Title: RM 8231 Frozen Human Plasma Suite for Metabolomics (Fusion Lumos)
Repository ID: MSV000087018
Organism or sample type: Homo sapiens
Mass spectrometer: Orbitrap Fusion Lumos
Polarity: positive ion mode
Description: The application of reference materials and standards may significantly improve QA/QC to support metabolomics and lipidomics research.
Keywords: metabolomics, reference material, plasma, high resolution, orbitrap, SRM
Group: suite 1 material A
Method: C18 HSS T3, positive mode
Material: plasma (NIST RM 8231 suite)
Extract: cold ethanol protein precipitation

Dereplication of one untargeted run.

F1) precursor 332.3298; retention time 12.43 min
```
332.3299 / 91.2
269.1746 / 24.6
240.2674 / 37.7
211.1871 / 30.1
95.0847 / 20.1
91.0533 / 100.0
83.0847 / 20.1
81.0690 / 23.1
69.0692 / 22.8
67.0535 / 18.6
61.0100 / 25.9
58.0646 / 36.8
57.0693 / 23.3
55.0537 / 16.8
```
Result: Ion formula C23H42N+; adduct and structure open.

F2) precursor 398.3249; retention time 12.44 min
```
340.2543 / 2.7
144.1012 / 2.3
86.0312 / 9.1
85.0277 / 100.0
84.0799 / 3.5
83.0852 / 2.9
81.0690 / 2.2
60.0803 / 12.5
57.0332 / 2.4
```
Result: Ion formula C23H44NO4+; adduct and structure open.

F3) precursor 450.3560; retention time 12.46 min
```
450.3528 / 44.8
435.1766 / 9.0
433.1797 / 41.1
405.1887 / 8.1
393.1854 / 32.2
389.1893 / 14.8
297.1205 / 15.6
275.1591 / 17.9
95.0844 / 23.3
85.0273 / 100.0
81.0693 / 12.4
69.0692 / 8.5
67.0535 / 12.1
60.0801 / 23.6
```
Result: Peaks explained: 95.0844 C7H11+, 85.0273 C4H5O2+, 81.0693 C6H9+, 60.0801 C3H10N+. Ion formula C27H48NO4+; adduct and structure open.

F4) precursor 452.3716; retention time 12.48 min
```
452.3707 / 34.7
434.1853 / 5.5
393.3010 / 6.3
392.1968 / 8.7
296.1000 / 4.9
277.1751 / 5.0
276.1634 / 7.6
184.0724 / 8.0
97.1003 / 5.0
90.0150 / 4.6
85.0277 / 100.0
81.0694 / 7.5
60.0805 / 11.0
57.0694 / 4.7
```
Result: Fragment formulas: 97.1003 C7H13+, 85.0277 C4H5O2+, 81.0694 C6H9+, 60.0805 C3H10N+, 57.0694 C4H9+. Ion formula C27H50NO4+; adduct and structure open.

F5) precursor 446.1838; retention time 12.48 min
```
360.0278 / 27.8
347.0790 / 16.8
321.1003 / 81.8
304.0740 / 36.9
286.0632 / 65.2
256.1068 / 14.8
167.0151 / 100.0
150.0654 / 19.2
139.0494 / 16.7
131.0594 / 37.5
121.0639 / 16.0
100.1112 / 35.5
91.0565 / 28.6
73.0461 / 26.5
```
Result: Fragment formulas: 286.0632 C14H12N3O2S+, 167.0151 C8H7O2S+, 150.0654 C7H8N3O+, 131.0594 C8H7N2+, 100.1112 C6H14N+, 91.0565 C4H11S+. Ion C21H28N5O4S+, likely [M+H]+ of C21H27N5O4S; structure open.

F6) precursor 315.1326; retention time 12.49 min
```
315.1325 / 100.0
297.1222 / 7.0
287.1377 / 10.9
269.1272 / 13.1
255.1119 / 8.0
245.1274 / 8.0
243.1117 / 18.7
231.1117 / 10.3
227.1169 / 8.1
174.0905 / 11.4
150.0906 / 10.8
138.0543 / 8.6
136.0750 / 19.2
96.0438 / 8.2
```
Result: Assigned ions: 269.1272 C16H17N2O2+, 243.1117 C14H15N2O2+, 174.0905 C11H12NO+, 136.0750 C8H10NO+. Ion C17H19N2O4+, likely [M+H]+ of C17H18N2O4; structure open.

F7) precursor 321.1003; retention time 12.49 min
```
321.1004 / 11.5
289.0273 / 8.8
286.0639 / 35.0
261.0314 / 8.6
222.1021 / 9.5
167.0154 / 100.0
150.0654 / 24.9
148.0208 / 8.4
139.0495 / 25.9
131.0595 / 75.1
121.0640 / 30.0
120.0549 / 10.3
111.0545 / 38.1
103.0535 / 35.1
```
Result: Ion C14H17N4O3S+, likely [M+H]+ of C14H16N4O3S; structure open.
Candidates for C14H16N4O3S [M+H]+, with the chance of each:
- Cc1cnc(C(=O)NCCc2ccc(S(N)(=O)=O)cc2)cn1: 0.48
- Cc1cncc(C(=O)NCCc2ccc(S(N)(=O)=O)cc2)n1: 0.14
- other: 0.38

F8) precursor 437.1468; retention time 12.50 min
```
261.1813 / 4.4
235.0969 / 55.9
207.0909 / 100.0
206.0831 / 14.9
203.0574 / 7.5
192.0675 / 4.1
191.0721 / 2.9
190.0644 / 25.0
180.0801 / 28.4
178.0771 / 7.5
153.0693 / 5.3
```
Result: C22H21ClN6O2, seen as [M+H]+. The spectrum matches Losartan carboxylic acid, CCCCc1nc(Cl)c(C(=O)O)n1Cc1ccc(-c2ccccc2-c2nn[nH]n2)cc1 (MSI level 2).

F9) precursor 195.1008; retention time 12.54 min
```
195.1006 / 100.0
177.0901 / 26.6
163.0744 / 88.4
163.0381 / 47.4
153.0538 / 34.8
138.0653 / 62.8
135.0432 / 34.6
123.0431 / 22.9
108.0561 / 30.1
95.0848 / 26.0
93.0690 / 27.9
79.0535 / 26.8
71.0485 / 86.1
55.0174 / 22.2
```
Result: Ion formula C11H15O3+; adduct and structure open. Possibly formed in the source.

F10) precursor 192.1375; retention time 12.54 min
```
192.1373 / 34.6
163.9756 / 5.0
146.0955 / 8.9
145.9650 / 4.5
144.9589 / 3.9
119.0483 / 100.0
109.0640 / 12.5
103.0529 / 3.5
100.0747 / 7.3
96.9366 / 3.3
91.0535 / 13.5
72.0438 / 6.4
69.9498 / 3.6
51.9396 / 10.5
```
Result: Ion formula C12H18NO+; adduct and structure open.

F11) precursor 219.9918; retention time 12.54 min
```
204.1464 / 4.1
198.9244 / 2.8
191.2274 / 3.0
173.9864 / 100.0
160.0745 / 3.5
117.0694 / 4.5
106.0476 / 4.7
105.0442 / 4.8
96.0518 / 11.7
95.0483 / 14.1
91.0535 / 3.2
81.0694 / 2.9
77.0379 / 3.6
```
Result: Main product ions: 173.9864 C7H6Cl2N+, 95.0483 C6H7O+. Ion C8H8Cl2NO2+, likely [M+H]+ of C8H7Cl2NO2; structure open.

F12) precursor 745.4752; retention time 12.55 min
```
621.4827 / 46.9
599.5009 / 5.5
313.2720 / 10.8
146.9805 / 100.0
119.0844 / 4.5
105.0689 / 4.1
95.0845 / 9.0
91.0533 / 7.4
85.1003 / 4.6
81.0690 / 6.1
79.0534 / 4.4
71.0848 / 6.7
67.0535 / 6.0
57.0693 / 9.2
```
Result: Ion formula C41H71NaO8P+; adduct and structure open. This ion alone may not settle the call.

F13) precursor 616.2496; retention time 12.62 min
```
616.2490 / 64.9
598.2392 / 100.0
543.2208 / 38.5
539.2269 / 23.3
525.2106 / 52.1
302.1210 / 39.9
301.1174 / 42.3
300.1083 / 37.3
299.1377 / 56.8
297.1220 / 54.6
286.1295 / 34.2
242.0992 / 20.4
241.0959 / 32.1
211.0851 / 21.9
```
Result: Main product ions: 598.2392 C28H33FN7O7+, 525.2106 C27H30FN4O6+. Best formula C28H34FN7O8 as [M+H]+; not identified further.

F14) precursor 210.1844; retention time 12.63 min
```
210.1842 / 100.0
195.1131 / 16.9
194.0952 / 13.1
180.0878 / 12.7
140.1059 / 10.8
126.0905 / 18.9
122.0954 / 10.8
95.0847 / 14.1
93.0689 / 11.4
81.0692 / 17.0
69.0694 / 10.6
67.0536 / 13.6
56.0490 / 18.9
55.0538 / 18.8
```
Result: Ion formula C13H24NO+; adduct and structure open.

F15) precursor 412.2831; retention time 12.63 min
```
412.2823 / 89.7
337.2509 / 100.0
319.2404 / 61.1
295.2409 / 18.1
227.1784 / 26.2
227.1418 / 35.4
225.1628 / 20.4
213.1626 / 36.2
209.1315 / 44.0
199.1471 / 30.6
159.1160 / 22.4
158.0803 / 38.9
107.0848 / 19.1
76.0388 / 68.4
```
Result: Ion formula C26H38NO3+; adduct and structure open.

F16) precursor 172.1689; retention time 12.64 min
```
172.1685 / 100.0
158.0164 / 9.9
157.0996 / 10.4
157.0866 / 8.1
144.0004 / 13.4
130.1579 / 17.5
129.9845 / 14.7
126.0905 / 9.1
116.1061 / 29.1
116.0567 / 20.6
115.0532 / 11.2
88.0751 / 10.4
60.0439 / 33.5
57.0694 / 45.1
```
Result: Fragment formulas: 130.1579 C8H20N+, 116.1061 C6H14NO+, 88.0751 C4H10NO+, 60.0439 C2H6NO+, 57.0694 C4H9+. Ion C10H22NO+, likely [M+H]+ of C10H21NO; structure open.

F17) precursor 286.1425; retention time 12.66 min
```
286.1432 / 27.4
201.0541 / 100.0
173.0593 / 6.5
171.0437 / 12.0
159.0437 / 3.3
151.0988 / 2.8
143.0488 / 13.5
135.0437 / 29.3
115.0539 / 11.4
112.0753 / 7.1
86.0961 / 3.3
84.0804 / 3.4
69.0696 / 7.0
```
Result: Ion formula C17H20NO3+; adduct and structure open.

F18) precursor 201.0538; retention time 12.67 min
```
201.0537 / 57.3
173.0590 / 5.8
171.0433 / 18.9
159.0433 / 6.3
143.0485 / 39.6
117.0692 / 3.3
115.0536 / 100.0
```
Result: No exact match. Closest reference: 1-hydroxy-2-naphthoic acid, O=C(O)c1ccc2ccccc2c1O ([M+H]+ 189.0546), shifted by +12.0000 (+C). That gives C12H8O3 ([M+H]+). The formula is firmer than the structure. Co-elutes with F17, which gives this ion as a fragment: possibly formed in the source.

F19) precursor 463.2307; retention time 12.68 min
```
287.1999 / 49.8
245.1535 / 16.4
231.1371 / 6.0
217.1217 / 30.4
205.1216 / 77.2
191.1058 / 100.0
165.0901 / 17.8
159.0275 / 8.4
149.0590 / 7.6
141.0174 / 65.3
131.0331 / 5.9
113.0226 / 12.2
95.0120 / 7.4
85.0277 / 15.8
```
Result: Ion formula C25H35O8+; adduct and structure open.

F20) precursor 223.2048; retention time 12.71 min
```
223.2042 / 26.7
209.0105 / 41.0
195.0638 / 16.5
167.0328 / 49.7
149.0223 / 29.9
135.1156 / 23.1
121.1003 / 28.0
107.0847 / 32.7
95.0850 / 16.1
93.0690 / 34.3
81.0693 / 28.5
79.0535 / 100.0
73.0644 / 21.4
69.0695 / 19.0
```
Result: Ion C15H27O+, likely [M+H]+ of C15H26O; structure open.
Candidates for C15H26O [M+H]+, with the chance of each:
- nerolidol, C=CC(C)(O)CCC=C(C)CCC=C(C)C: 0.10
- Bisabolol, CC(C)=CCCC(C)(O)C1CC=C(C)CC1: 0.06
- other: 0.84

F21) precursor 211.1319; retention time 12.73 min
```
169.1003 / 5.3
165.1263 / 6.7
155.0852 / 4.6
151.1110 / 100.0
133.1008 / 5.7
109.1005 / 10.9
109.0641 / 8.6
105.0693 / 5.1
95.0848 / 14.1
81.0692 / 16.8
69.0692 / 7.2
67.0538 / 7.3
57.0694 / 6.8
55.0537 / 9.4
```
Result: Ion formula C12H19O3+; adduct and structure open.

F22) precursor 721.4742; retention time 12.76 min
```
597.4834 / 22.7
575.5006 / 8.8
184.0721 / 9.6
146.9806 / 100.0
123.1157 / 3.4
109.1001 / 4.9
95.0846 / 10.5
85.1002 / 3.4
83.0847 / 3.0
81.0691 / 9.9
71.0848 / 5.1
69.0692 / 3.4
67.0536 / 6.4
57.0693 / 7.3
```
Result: Ion formula C39H71NaO8P+; adduct and structure open. This ion alone may not settle the call.

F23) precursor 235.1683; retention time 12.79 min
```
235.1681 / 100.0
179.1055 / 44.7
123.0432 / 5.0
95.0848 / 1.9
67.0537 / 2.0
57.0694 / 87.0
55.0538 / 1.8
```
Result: Putatively 3,5-Ditert-butyl-4-hydroxybenzaldehyde (C15H22O2, [M+H]+): CC(C)(C)c1cc(C=O)cc(C(C)(C)C)c1O Alternative with the same formula: Petasol (C=C(C)C1CC2(C)C(=CC1=O)CCC(O)C2C).

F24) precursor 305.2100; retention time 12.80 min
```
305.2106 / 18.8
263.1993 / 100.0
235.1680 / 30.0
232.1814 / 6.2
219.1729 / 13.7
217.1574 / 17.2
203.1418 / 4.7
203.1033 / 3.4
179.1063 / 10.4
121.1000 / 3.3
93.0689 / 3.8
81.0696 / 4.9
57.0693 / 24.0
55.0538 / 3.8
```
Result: Ion formula C19H29O3+; adduct and structure open.

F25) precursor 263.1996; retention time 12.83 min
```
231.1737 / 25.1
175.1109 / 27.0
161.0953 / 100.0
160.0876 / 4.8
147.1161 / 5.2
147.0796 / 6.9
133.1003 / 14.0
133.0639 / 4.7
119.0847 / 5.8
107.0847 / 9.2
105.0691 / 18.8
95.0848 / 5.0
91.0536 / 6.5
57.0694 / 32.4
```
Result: Ion formula C17H27O2+; adduct and structure open.

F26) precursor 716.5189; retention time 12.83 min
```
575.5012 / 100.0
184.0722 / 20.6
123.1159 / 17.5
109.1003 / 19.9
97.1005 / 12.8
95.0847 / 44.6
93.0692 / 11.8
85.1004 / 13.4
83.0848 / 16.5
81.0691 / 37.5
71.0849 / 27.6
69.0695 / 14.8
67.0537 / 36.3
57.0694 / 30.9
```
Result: Main product ions: 95.0847 C7H11+, 81.0691 C6H9+, 67.0537 C5H7+. Ion formula C39H75NO8P+; adduct and structure open.

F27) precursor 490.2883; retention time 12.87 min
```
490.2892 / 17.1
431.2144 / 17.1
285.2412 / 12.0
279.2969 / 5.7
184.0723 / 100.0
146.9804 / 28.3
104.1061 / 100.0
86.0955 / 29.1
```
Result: Main product ions: 184.0723 C5H15NO4P+, 104.1061 C5H14NO+. Ion C24H45NO7P+, likely [M+H]+ of C24H44NO7P; structure open.

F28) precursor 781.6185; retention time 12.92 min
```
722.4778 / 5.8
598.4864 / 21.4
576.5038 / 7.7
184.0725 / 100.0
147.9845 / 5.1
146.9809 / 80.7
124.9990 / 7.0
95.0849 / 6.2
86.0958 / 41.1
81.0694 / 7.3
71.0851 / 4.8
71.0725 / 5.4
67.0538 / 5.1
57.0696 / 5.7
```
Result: Lipid SM 40:4;O2 (C45H85N2O6P, [M+H]+); chains and positions are not fixed.

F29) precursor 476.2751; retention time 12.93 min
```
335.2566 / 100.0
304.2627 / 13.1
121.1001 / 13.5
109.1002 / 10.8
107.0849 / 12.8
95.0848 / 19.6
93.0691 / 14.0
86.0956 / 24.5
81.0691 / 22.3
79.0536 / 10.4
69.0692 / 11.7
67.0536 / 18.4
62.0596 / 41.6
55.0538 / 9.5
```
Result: Ion formula C23H43NO7P+; adduct and structure open.

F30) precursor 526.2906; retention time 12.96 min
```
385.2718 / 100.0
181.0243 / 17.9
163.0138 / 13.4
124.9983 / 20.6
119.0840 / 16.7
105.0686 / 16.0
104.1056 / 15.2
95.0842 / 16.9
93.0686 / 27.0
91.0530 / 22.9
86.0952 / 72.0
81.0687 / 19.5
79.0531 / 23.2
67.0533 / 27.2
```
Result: Assigned ions: 385.2718 C25H37O3+, 93.0686 C7H9+, 91.0530 C7H7+, 86.0952 C5H12N+, 79.0531 C6H7+, 67.0533 C5H7+. Ion formula C27H45NO7P+; adduct and structure open. Likely class: Glycerophospholipids.
